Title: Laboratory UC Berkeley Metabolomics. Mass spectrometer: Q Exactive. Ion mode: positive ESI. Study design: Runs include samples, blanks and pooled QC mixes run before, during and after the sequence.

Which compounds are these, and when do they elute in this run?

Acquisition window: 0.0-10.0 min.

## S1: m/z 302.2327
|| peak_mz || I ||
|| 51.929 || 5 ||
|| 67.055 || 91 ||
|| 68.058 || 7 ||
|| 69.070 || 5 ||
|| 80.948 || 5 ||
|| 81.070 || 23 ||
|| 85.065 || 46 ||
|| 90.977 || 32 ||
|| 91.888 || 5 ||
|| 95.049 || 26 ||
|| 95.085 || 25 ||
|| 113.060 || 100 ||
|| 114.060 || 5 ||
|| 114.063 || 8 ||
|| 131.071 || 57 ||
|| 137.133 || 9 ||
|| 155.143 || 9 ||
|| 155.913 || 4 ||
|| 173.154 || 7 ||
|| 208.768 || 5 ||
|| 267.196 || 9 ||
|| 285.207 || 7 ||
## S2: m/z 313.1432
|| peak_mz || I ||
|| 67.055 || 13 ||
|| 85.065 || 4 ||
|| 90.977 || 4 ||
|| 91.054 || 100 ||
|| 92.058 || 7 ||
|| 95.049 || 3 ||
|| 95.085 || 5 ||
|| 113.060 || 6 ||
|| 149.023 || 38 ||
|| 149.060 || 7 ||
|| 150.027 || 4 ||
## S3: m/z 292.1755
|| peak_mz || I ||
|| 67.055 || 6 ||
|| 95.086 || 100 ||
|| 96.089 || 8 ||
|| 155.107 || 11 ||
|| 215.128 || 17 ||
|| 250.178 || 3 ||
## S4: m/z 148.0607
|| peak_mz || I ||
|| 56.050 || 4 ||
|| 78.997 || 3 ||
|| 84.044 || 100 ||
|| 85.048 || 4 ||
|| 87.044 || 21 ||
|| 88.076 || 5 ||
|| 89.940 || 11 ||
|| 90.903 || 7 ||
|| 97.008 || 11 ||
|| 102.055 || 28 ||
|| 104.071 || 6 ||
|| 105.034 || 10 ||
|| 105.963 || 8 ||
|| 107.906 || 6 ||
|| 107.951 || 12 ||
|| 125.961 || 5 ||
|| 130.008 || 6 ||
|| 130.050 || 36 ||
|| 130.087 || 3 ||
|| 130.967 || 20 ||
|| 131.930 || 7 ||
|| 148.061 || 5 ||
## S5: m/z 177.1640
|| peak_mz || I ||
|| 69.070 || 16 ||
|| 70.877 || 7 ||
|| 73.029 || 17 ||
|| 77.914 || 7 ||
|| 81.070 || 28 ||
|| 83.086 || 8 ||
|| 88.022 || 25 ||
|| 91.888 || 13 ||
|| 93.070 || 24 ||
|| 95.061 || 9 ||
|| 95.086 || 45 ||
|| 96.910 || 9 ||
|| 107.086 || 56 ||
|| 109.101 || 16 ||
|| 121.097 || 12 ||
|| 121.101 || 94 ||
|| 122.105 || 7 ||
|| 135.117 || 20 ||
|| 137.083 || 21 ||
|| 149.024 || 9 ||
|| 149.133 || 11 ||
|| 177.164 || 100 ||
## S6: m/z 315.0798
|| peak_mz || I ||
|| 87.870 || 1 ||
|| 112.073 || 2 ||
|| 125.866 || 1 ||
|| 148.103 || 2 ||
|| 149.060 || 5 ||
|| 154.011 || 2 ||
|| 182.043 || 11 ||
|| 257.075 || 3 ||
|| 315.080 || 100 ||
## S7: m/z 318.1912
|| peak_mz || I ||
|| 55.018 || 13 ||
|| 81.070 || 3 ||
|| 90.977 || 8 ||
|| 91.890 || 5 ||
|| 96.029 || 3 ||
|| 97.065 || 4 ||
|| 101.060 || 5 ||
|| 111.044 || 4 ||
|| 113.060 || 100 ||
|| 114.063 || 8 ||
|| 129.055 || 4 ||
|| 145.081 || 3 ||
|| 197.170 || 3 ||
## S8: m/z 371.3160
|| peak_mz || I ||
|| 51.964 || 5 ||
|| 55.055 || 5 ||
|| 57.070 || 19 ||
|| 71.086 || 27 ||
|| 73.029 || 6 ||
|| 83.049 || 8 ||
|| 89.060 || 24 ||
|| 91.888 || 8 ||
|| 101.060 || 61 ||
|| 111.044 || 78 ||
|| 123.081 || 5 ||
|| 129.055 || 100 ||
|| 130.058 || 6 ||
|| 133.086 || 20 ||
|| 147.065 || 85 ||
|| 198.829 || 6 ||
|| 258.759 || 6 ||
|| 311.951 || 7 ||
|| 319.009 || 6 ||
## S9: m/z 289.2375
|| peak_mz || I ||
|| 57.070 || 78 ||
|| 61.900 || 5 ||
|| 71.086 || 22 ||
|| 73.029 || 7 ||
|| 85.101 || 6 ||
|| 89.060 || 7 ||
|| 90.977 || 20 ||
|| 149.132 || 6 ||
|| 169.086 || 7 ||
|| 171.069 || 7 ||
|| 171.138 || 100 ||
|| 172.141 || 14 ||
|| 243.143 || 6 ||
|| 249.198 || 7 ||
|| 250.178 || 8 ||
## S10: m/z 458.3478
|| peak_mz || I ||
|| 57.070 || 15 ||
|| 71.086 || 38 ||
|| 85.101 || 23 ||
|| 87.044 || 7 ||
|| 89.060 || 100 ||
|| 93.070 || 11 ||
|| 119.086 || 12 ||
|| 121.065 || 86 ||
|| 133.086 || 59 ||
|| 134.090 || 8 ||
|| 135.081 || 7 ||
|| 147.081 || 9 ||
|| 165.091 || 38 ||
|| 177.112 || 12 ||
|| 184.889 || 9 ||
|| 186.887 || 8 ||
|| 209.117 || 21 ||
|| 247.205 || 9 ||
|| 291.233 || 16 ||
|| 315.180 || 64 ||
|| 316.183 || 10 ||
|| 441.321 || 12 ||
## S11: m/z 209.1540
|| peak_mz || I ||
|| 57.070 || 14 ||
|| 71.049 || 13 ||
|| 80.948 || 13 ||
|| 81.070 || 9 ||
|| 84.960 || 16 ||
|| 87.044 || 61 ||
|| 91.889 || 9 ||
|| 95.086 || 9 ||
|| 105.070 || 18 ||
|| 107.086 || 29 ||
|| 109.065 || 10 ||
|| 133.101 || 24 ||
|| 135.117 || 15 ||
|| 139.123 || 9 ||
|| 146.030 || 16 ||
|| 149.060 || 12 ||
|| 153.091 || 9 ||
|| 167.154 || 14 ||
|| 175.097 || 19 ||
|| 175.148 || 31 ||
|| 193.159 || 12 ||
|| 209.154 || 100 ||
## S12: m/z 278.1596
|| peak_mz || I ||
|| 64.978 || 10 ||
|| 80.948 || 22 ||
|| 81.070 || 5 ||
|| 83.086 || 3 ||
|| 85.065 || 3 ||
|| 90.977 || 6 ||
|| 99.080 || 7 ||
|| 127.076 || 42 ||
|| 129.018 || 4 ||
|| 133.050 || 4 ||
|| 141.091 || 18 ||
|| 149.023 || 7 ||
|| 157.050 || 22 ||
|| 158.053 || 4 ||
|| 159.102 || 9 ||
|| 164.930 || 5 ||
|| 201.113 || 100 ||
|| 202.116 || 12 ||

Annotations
S1 (302.2327): C16H32NO4+; most likely C16H28O4 as [M+NH4]+. No structure assigned. RT 6.1 min.
Fragment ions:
  285.207: C16H29O4+ (loss of NH3)
  267.196: C16H27O3+ (loss of H2O + NH3)
  173.154: C10H21O2+
  155.143: C10H19O+
  137.133: C10H17+
  131.071: C6H11O3+
  113.060: C6H9O2+
  95.085: C7H11+
  95.049: C6H7O+
  85.065: C5H9O+
  81.070: C6H9+
  69.070: C5H9+
  67.055: C5H7+
S2 (313.1432): C19H21O4+; most likely C19H20O4 as [M+H]+. No structure assigned. RT 6.7 min.
Candidates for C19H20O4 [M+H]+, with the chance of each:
  44% Benzyl butyl phthalate, CCCCOC(=O)c1ccccc1C(=O)OCc1ccccc1
  56% not listed
Fragment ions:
  149.060: C9H9O2+
  149.023: C8H5O3+
  113.060: C6H9O2+
  95.085: C7H11+
  91.054: C7H7+
  67.055: C5H7+
S3 (292.1755): C13H26NO6+; most likely C13H22O6 as [M+NH4]+. No structure assigned. Likely class: Carboxylic acids and derivatives. RT 5.1 min.
Fragment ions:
  215.128: C11H19O4+ (loss of C2H7NO2)
  155.107: C9H15O2+
  95.086: C7H11+
  67.055: C5H7+
S4 (148.0607): C5H10NO4+; most likely C5H9NO4 as [M+H]+. No structure assigned. RT 0.7 min.
Candidates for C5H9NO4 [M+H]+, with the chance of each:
  26% glutamic acid, NC(CCC(=O)O)C(=O)O
  74% not listed
Fragment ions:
  148.061: precursor
  130.050: C5H8NO3+ (loss of H2O)
  104.071: C4H10NO2+ (loss of CO2)
  102.055: C4H8NO2+ (loss of CH2O2)
  87.044: C4H7O2+ (loss of CH3NO2)
  84.044: C4H6NO+ (loss of CH2O2 + H2O)
  56.050: C3H6N+ (loss of C2H4O4)
S5 (177.1640): The ion is C13H21+. RT 6.6 min.
Fragment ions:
  177.164: precursor
  149.133: C11H17+ (loss of C2H4)
  135.117: C10H15+ (loss of C3H6)
  121.101: C9H13+ (loss of C4H8)
  109.101: C8H13+ (loss of C5H8)
  107.086: C8H11+ (loss of C5H10)
  95.086: C7H11+ (loss of C6H10)
  93.070: C7H9+ (loss of C6H12)
  83.086: C6H11+ (loss of C7H10)
  81.070: C6H9+ (loss of C7H12)
  69.070: C5H9+
S6 (315.0798): [M+Na]+ of C10H16N2O8: EDTA, O=C(O)CN(CCN(CC(=O)O)CC(=O)O)CC(=O)O. RT 0.7 min.
Candidates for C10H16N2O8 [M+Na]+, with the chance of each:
  97% EDTA, O=C(O)CN(CCN(CC(=O)O)CC(=O)O)CC(=O)O
  3% not listed
Fragment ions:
  315.080: precursor
  257.075: C8H14N2NaO6+ (loss of C2H2O2)
  182.043: C6H9NNaO4+
  154.011: C4H5NNaO4+
  149.060: C9H9O2+
  112.073: C4H11NNaO+
S7 (318.1912): C15H28NO6+; most likely C15H24O6 as [M+NH4]+. No structure assigned. RT 5.6 min.
Candidates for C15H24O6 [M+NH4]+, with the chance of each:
  40% 2-[2-(2-prop-2-enoyloxypropoxy)propoxy]propyl prop-2-enoate, C=CC(=O)OCC(C)OCC(C)OCC(C)OC(=O)C=C
  13% C=CC(=O)OCC(C)OCC(C)OC(C)COC(=O)C=C
  8% C=CC(=O)OC(C)COCC(C)OCC(C)OC(=O)C=C
  3% C=CC(=O)OCC(C)OC(C)COCC(C)OC(=O)C=C
  3% 3-[3-(3-prop-2-enoyloxypropoxy)propoxy]propyl prop-2-enoate, C=CC(=O)OCCCOCCCOCCCOC(=O)C=C
  33% not listed
Fragment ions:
  113.060: C6H9O2+
  101.060: C5H9O2+
  55.018: C3H3O+
S8 (371.3160): Formula C22H42O4, ion [M+H]+. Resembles Di(2-ethylhexyl) adipate (C(CC)(CCCC)COC(=O)CCCCC(=O)OCC(CC)CCCC) but not peak for peak; possibly an isomer. RT 8.2 min.
Fragment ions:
  147.065: C6H11O4+
  129.055: C6H9O3+
  111.044: C6H7O2+
  101.060: C5H9O2+
  83.049: C5H7O+
  71.086: C5H11+
  57.070: C4H9+
  55.055: C4H7+
S9 (289.2375): C16H33O4+; most likely C16H32O4 as [M+H]+. No structure assigned. RT 7.0 min.
Candidates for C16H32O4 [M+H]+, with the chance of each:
  51% 2-(2-butoxyethoxy)ethyl 2-ethylhexanoate, CCCCOCCOCCOC(=O)C(CC)CCCC
  49% not listed
Fragment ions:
  171.138: C10H19O2+
  149.132: C11H17+
  85.101: C6H13+
  73.029: C3H5O2+
  71.086: C5H11+
  57.070: C4H9+
S10 (458.3478): The ion is C25H48NO6+. RT 6.8 min.
Fragment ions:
  441.321: C25H45O6+ (loss of NH3)
  315.180: C16H27O6+
  247.205: C17H27O+
  209.117: C12H17O3+
  165.091: C10H13O2+
  147.081: C10H11O+
  135.081: C9H11O+
  121.065: C8H9O+
  119.086: C9H11+
  93.070: C7H9+
  87.044: C4H7O2+
  85.101: C6H13+
  71.086: C5H11+
  57.070: C4H9+
S11 (209.1540): The ion is C13H21O2+. RT 5.4 min.
Candidates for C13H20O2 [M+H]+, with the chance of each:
  30% CC(=O)C=CC12OC1(C)CCCC2(C)C
  5% 4-methyl-2-(4-prop-1-en-2-ylcyclohexen-1-yl)-1,3-dioxolane, C=C(C)C1CC=C(C2OCC(C)O2)CC1
  65% not listed
Fragment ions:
  209.154: precursor
  153.091: C9H13O2+ (loss of C4H8)
  135.117: C10H15+ (loss of C3H6O2)
  133.101: C10H13+ (loss of C3H8O2)
  109.065: C7H9O+
  107.086: C8H11+
  105.070: C8H9+
  95.086: C7H11+
  87.044: C4H7O2+
  81.070: C6H9+
  71.049: C4H7O+
  57.070: C4H9+
S12 (278.1596): C12H24NO6+; most likely C12H20O6 as [M+NH4]+. No structure assigned. RT 4.7 min.
Fragment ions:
  201.113: C10H17O4+ (loss of C2H7NO2)
  159.102: C8H15O3+
  149.023: C8H5O3+
  141.091: C8H13O2+
  133.050: C5H9O4+
  127.076: C7H11O2+
  99.080: C6H11O+
  81.070: C6H9+
